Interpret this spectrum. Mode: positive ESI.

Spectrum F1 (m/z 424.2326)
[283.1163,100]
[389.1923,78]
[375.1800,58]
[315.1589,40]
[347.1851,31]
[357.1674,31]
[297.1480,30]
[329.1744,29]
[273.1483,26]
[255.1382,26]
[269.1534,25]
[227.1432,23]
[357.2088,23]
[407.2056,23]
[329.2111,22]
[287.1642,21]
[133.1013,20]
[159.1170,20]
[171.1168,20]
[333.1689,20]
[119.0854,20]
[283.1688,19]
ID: Ion C22H34NO7+, likely [M+NH4]+ of C22H30O7; structure open. Estimated probability 0.98. RT 9.9 min.
Assigned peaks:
m/z 407.2056 C22H31O7+ (NH3 lost)
m/z 375.1800 C21H27O6+ (CH7NO lost)
m/z 347.1851 C20H27O5+ (C2H7NO2 lost)
m/z 333.1689 C19H25O5+ (C3H9NO2 lost)
m/z 329.2111 C21H29O3+ (CH5NO4 lost)
m/z 329.1744 C20H25O4+ (C2H9NO3 lost)
m/z 315.1589 C19H23O4+
m/z 297.1480 C19H21O3+
m/z 287.1642 C18H23O3+
m/z 283.1688 C19H23O2+
m/z 283.1163 C14H19O6+
m/z 273.1483 C17H21O3+
m/z 227.1432 C16H19O+
m/z 171.1168 C13H15+
m/z 159.1170 C12H15+
m/z 133.1013 C10H13+
m/z 119.0854 C9H11+

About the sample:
Source given for the study: environmental samples
Mass spectrometer: Q Exactive
Preparation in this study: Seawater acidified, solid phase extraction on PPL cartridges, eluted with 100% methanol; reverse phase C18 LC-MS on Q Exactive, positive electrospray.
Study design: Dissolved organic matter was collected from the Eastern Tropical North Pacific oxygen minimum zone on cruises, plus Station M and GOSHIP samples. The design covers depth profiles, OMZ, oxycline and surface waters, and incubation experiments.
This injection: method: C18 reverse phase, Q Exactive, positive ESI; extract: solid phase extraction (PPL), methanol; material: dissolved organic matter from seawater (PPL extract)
Project: Lab ETNP 2017 and 2018
Keywords: DOM, marine metabolomes
